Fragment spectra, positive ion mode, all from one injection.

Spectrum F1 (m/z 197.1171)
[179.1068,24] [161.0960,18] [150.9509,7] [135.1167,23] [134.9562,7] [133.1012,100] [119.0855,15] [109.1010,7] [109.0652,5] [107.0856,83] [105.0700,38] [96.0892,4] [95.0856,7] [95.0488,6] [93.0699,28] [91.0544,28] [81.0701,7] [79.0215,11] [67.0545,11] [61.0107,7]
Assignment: Formula C11H16O3, ion [M+H]+. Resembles Loliolide (C1C(O)CC(C)(C)C2=CC(=O)OC12C) but not peak for peak; possibly an isomer. Belongs to Organoheterocyclic compounds / Benzofurans. Retention 105 s.
Assigned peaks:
179.1068 C11H15O2+
161.0960 C11H13O+
135.1167 C10H15+
133.1012 C10H13+
119.0855 C9H11+
109.1010 C8H13+
109.0652 C7H9O+
107.0856 C8H11+
105.0700 C8H9+
95.0856 C7H11+
95.0488 C6H7O+
93.0699 C7H9+
91.0544 C7H7+
81.0701 C6H9+

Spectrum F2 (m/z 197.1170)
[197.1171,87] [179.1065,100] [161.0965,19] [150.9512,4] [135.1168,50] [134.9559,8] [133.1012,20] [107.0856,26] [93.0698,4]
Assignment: Putatively Loliolide (C11H16O3, [M+H]+): CC1(C)CC(O)CC2(C)OC(=O)C=C12. Belongs to Organoheterocyclic compounds / Benzofurans. Retention 105 s.
Assigned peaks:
197.1171 precursor
179.1065 C11H15O2+
161.0965 C11H13O+
135.1168 C10H15+
133.1012 C10H13+
107.0856 C8H11+
93.0698 C7H9+

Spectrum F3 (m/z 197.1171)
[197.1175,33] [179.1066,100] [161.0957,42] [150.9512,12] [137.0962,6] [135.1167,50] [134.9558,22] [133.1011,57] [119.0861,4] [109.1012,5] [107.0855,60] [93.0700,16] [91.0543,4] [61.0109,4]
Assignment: Level 2: Loliolide | C11H16O3 | [M+H]+ | CC1(C)CC(O)CC2(C)OC(=O)C=C12. Compound class: Benzofurans. Retention 105 s.
Assigned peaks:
197.1175 precursor
179.1066 C11H15O2+
161.0957 C11H13O+
137.0962 C9H13O+
135.1167 C10H15+
133.1011 C10H13+
119.0861 C9H11+
109.1012 C8H13+
107.0855 C8H11+
93.0700 C7H9+
91.0543 C7H7+

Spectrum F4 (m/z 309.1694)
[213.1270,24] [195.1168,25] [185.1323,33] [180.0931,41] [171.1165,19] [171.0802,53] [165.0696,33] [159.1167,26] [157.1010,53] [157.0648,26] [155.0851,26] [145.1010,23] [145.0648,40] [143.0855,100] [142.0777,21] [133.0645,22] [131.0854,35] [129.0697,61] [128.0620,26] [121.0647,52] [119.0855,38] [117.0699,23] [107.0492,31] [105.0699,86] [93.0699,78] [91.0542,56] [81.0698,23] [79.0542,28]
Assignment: Ion C17H25O5+, likely [M+H]+ of C17H24O5; structure open. Confidence 0.96. Retention 105 s.
Assigned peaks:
213.1270 C15H17O+
195.1168 C15H15+
185.1323 C14H17+
180.0931 C14H12+•
171.1165 C13H15+
165.0696 C13H9+
159.1167 C12H15+
157.1010 C12H13+
157.0648 C11H9O+
155.0851 C12H11+
145.1010 C11H13+
145.0648 C10H9O+
143.0855 C11H11+
142.0777 C11H10+•
133.0645 C9H9O+
131.0854 C10H11+
129.0697 C10H9+
128.0620 C10H8+•
121.0647 C8H9O+
119.0855 C9H11+
117.0699 C9H9+
107.0492 C7H7O+
105.0699 C8H9+
93.0699 C7H9+
91.0542 C7H7+
81.0698 C6H9+
79.0542 C6H7+

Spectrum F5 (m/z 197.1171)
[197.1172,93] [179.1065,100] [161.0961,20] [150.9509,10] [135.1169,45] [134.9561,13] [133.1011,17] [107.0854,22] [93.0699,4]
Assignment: [M+H]+, C11H16O3, O1C(=O)C=C2C(C)(C)CC(O)CC12C, Loliolide [level 2]. Compound class: Organoheterocyclic compounds > Benzofurans. Retention 106 s.
Assigned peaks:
197.1172 precursor
179.1065 C11H15O2+
161.0961 C11H13O+
135.1169 C10H15+
133.1011 C10H13+
107.0854 C8H11+
93.0699 C7H9+

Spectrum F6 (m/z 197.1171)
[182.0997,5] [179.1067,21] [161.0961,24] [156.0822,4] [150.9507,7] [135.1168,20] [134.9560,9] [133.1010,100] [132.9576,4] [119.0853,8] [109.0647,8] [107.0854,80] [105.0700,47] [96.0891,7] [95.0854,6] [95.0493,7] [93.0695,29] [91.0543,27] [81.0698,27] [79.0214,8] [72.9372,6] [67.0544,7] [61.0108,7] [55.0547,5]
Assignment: Ion C11H17O3+, likely [M+H]+ of C11H16O3; structure open. Confidence 0.93. Retention 106 s.
Ranked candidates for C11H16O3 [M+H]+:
0.27 Loliolide, CC1(C)CC(O)CC2(C)OC(=O)C=C12
0.09 9-ethyl-8-hydroxy-4-oxatricyclo[5.2.1.02,6]decan-3-one, CCC1C(O)C2CC1C1C(=O)OCC21
0.07 8-hydroxy-5,5-dimethyl-4-oxatricyclo[5.2.1.02,6]decan-3-one, CC1(C)OC(=O)C2C3CC(O)C(C3)C21
0.06 8-ethyl-9-hydroxy-4-oxatricyclo[5.2.1.02,6]decan-3-one, CCC1C(O)C2CC1C1COC(=O)C21
0.51 none of these
Assigned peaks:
179.1067 C11H15O2+
161.0961 C11H13O+
135.1168 C10H15+
133.1010 C10H13+
119.0853 C9H11+
109.0647 C7H9O+
107.0854 C8H11+
105.0700 C8H9+
95.0854 C7H11+
95.0493 C6H7O+
93.0695 C7H9+
91.0543 C7H7+
81.0698 C6H9+
67.0544 C5H7+
55.0547 C4H7+

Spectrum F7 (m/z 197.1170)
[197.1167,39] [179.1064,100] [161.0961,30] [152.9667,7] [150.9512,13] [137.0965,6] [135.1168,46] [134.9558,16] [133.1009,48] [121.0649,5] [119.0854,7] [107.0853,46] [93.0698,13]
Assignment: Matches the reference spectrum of Loliolide. Formula C11H16O3, ion [M+H]+, structure CC1(C)CC(O)CC2(C)OC(=O)C=C12. (Benzofurans). Retention 106 s.
Assigned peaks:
197.1167 precursor
179.1064 C11H15O2+
161.0961 C11H13O+
137.0965 C9H13O+
135.1168 C10H15+
133.1009 C10H13+
121.0649 C8H9O+
119.0854 C9H11+
107.0853 C8H11+
93.0698 C7H9+

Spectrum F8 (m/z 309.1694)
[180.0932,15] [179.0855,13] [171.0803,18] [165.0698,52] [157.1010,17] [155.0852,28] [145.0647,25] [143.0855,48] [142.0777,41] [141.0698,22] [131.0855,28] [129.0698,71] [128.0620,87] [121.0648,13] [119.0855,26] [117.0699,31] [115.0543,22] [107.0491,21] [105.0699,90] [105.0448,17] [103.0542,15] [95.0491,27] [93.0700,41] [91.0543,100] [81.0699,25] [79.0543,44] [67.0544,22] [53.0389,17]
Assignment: Ion C17H25O5+, likely [M+H]+ of C17H24O5; structure open. Class: Prenol lipids. Confidence 0.85. Retention 107 s.
Assigned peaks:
180.0932 C14H12+•
179.0855 C14H11+
165.0698 C13H9+
157.1010 C12H13+
155.0852 C12H11+
145.0647 C10H9O+
143.0855 C11H11+
142.0777 C11H10+•
141.0698 C11H9+
131.0855 C10H11+
129.0698 C10H9+
128.0620 C10H8+•
121.0648 C8H9O+
119.0855 C9H11+
117.0699 C9H9+
115.0543 C9H7+
107.0491 C7H7O+
105.0699 C8H9+
103.0542 C8H7+
95.0491 C6H7O+
93.0700 C7H9+
91.0543 C7H7+
81.0699 C6H9+
79.0543 C6H7+
67.0544 C5H7+
53.0389 C4H5+

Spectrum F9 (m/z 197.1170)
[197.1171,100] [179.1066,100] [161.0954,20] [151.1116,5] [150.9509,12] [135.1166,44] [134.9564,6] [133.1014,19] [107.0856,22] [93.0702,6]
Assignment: C11H16O3, seen as [M+H]+. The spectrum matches Loliolide, CC1(C)CC(O)CC2(C)OC(=O)C=C12 (MSI level 2). (Organoheterocyclic compounds > Benzofurans). Retention 107 s.
Assigned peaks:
197.1171 precursor
179.1066 C11H15O2+
161.0954 C11H13O+
151.1116 C10H15O+
135.1166 C10H15+
133.1014 C10H13+
107.0856 C8H11+
93.0702 C7H9+

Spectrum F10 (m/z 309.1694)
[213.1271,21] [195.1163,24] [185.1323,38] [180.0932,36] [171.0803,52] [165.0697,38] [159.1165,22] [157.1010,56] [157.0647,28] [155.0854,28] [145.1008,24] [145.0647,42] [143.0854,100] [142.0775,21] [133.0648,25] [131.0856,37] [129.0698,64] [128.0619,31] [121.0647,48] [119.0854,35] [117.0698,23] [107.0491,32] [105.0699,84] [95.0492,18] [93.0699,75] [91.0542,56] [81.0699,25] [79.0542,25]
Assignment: Ion C17H25O5+, likely [M+H]+ of C17H24O5; structure open. Confidence 0.96. Retention 107 s.
Assigned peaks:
213.1271 C15H17O+
195.1163 C15H15+
185.1323 C14H17+
180.0932 C14H12+•
165.0697 C13H9+
159.1165 C12H15+
157.1010 C12H13+
157.0647 C11H9O+
155.0854 C12H11+
145.1008 C11H13+
145.0647 C10H9O+
143.0854 C11H11+
142.0775 C11H10+•
133.0648 C9H9O+
131.0856 C10H11+
129.0698 C10H9+
128.0619 C10H8+•
121.0647 C8H9O+
119.0854 C9H11+
117.0698 C9H9+
107.0491 C7H7O+
105.0699 C8H9+
95.0492 C6H7O+
93.0699 C7H9+
91.0542 C7H7+
81.0699 C6H9+
79.0542 C6H7+

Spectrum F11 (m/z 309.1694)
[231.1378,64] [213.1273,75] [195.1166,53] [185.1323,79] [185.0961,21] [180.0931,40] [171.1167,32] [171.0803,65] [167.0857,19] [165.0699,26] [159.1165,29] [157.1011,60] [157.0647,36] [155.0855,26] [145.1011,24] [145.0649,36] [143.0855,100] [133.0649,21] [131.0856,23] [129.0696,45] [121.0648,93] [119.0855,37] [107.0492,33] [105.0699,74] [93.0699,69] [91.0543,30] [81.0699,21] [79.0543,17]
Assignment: Ion C17H25O5+, likely [M+H]+ of C17H24O5; structure open. Confidence 0.96. Retention 107 s.
Assigned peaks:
231.1378 C15H19O2+
213.1273 C15H17O+
195.1166 C15H15+
185.1323 C14H17+
180.0931 C14H12+•
171.1167 C13H15+
167.0857 C13H11+
165.0699 C13H9+
159.1165 C12H15+
157.1011 C12H13+
157.0647 C11H9O+
155.0855 C12H11+
145.1011 C11H13+
145.0649 C10H9O+
143.0855 C11H11+
133.0649 C9H9O+
131.0856 C10H11+
129.0696 C10H9+
121.0648 C8H9O+
119.0855 C9H11+
107.0492 C7H7O+
105.0699 C8H9+
93.0699 C7H9+
91.0543 C7H7+
81.0699 C6H9+
79.0543 C6H7+

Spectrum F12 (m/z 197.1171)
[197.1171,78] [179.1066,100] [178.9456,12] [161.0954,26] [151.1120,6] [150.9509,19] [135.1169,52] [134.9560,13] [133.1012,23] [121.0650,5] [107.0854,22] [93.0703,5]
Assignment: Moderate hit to Loliolide, C1C(O)CC(C)(C)C2=CC(=O)OC12C; C11H16O3 as [M+H]+. The formula is firmer than the structure. (Benzofurans). Retention 108 s.
Assigned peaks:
197.1171 precursor
179.1066 C11H15O2+
161.0954 C11H13O+
151.1120 C10H15O+
135.1169 C10H15+
133.1012 C10H13+
121.0650 C8H9O+
107.0854 C8H11+
93.0703 C7H9+

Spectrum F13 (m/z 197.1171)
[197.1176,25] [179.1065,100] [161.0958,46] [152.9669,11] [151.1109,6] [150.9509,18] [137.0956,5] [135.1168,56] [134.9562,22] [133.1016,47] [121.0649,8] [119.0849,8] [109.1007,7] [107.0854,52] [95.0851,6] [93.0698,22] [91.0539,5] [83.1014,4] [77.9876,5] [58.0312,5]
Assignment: Neutral formula C11H16O3 ([M+H]+); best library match Loliolide, SMILES CC1(C)CC(O)CC2(C)OC(=O)C=C12. Compound class: Benzofurans. Retention 108 s.
Assigned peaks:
197.1176 precursor
179.1065 C11H15O2+
161.0958 C11H13O+
151.1109 C10H15O+
137.0956 C9H13O+
135.1168 C10H15+
133.1016 C10H13+
121.0649 C8H9O+
119.0849 C9H11+
109.1007 C8H13+
107.0854 C8H11+
95.0851 C7H11+
93.0698 C7H9+
91.0539 C7H7+

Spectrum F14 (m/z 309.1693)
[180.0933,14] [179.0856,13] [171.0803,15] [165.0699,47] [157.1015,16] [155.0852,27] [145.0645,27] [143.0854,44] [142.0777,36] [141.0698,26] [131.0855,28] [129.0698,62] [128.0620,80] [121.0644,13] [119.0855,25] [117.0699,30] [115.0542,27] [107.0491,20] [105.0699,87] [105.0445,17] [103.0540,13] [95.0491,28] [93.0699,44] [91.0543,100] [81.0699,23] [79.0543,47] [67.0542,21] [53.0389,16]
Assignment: Ion C17H25O5+, likely [M+H]+ of C17H24O5; structure open. Class: Prenol lipids. Confidence 0.92. Retention 108 s.
Assigned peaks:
180.0933 C14H12+•
179.0856 C14H11+
165.0699 C13H9+
157.1015 C12H13+
155.0852 C12H11+
145.0645 C10H9O+
143.0854 C11H11+
142.0777 C11H10+•
141.0698 C11H9+
131.0855 C10H11+
129.0698 C10H9+
128.0620 C10H8+•
121.0644 C8H9O+
119.0855 C9H11+
117.0699 C9H9+
115.0542 C9H7+
107.0491 C7H7O+
105.0699 C8H9+
103.0540 C8H7+
95.0491 C6H7O+
93.0699 C7H9+
91.0543 C7H7+
81.0699 C6H9+
79.0543 C6H7+
67.0542 C5H7+
53.0389 C4H5+

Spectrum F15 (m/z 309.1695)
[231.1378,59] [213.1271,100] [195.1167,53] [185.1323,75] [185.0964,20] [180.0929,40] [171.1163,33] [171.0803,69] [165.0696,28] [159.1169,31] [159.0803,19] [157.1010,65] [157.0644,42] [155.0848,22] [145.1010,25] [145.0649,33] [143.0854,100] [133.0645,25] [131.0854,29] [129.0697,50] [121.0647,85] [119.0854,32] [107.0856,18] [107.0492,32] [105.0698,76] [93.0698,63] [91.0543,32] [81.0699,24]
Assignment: Ion C17H25O5+, likely [M+H]+ of C17H24O5; structure open. Confidence 0.96. Retention 108 s.
Assigned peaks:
231.1378 C15H19O2+
213.1271 C15H17O+
195.1167 C15H15+
185.1323 C14H17+
180.0929 C14H12+•
171.1163 C13H15+
165.0696 C13H9+
159.1169 C12H15+
159.0803 C11H11O+
157.1010 C12H13+
157.0644 C11H9O+
155.0848 C12H11+
145.1010 C11H13+
145.0649 C10H9O+
143.0854 C11H11+
133.0645 C9H9O+
131.0854 C10H11+
129.0697 C10H9+
121.0647 C8H9O+
119.0854 C9H11+
107.0856 C8H11+
107.0492 C7H7O+
105.0698 C8H9+
93.0698 C7H9+
91.0543 C7H7+
81.0699 C6H9+

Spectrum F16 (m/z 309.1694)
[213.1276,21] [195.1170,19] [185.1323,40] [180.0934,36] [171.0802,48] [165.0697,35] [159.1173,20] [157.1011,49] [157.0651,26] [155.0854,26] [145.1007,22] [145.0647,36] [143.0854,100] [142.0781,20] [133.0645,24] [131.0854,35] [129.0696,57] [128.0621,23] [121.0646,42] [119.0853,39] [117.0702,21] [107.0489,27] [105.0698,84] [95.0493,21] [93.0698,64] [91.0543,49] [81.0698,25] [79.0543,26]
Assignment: Ion C17H25O5+, likely [M+H]+ of C17H24O5; structure open. Confidence 0.96. Retention 109 s.
Assigned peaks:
213.1276 C15H17O+
195.1170 C15H15+
185.1323 C14H17+
180.0934 C14H12+•
165.0697 C13H9+
159.1173 C12H15+
157.1011 C12H13+
157.0651 C11H9O+
155.0854 C12H11+
145.1007 C11H13+
145.0647 C10H9O+
143.0854 C11H11+
142.0781 C11H10+•
133.0645 C9H9O+
131.0854 C10H11+
129.0696 C10H9+
128.0621 C10H8+•
121.0646 C8H9O+
119.0853 C9H11+
117.0702 C9H9+
107.0489 C7H7O+
105.0698 C8H9+
95.0493 C6H7O+
93.0698 C7H9+
91.0543 C7H7+
81.0698 C6H9+
79.0543 C6H7+

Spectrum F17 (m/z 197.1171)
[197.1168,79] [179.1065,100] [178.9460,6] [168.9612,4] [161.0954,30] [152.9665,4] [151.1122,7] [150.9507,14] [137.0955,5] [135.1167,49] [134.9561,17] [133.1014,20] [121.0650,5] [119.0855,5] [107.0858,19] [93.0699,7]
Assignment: Neutral formula C11H16O3 ([M+H]+); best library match Loliolide, SMILES CC1(C)CC(O)CC2(C)OC(=O)C=C12. Belongs to Organoheterocyclic compounds > Benzofurans. Retention 109 s.
Assigned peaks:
197.1168 precursor
179.1065 C11H15O2+
161.0954 C11H13O+
151.1122 C10H15O+
137.0955 C9H13O+
135.1167 C10H15+
133.1014 C10H13+
121.0650 C8H9O+
119.0855 C9H11+
107.0858 C8H11+
93.0699 C7H9+

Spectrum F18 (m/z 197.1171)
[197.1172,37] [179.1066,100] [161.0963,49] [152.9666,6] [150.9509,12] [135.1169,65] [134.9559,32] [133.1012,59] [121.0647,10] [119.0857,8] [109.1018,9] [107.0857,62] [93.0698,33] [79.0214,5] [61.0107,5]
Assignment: Loliolide, C11H16O3, [M+H]+, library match (level 2). SMILES CC1(C)CC(O)CC2(C)OC(=O)C=C12. Class: Organoheterocyclic compounds / Benzofurans. Retention 109 s.
Assigned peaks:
197.1172 precursor
179.1066 C11H15O2+
161.0963 C11H13O+
135.1169 C10H15+
133.1012 C10H13+
121.0647 C8H9O+
119.0857 C9H11+
109.1018 C8H13+
107.0857 C8H11+
93.0698 C7H9+

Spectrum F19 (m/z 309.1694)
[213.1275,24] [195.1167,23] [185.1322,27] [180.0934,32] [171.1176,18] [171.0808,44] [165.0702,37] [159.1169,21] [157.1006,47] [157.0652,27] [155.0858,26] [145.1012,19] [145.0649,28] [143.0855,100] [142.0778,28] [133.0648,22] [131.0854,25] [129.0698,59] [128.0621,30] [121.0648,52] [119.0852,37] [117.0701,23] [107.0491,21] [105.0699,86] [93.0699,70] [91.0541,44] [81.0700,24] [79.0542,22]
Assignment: Ion C17H25O5+, likely [M+H]+ of C17H24O5; structure open. Confidence 0.96. Retention 110 s.
Assigned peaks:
213.1275 C15H17O+
195.1167 C15H15+
185.1322 C14H17+
180.0934 C14H12+•
171.1176 C13H15+
165.0702 C13H9+
159.1169 C12H15+
157.1006 C12H13+
157.0652 C11H9O+
155.0858 C12H11+
145.1012 C11H13+
145.0649 C10H9O+
143.0855 C11H11+
142.0778 C11H10+•
133.0648 C9H9O+
131.0854 C10H11+
129.0698 C10H9+
128.0621 C10H8+•
121.0648 C8H9O+
119.0852 C9H11+
117.0701 C9H9+
107.0491 C7H7O+
105.0699 C8H9+
93.0699 C7H9+
91.0541 C7H7+
81.0700 C6H9+
79.0542 C6H7+

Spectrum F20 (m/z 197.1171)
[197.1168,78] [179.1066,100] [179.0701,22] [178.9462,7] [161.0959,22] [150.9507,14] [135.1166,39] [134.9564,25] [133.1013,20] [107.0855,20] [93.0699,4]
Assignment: Tentative: Loliolide (C11H16O3, [M+H]+), CC1(C)CC(O)CC2(C)OC(=O)C=C12, or a close isomer. Class: Benzofurans. Retention 110 s.
Assigned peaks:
197.1168 precursor
179.1066 C11H15O2+
161.0959 C11H13O+
135.1166 C10H15+
133.1013 C10H13+
107.0855 C8H11+
93.0699 C7H9+

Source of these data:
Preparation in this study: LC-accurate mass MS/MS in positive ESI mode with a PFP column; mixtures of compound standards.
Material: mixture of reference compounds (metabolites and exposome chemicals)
Run type: standard
Method: positive ESI, PFP column
Data set: 2022 CASMI Contest - Raw Data
Tags: CASMI Metabolomics
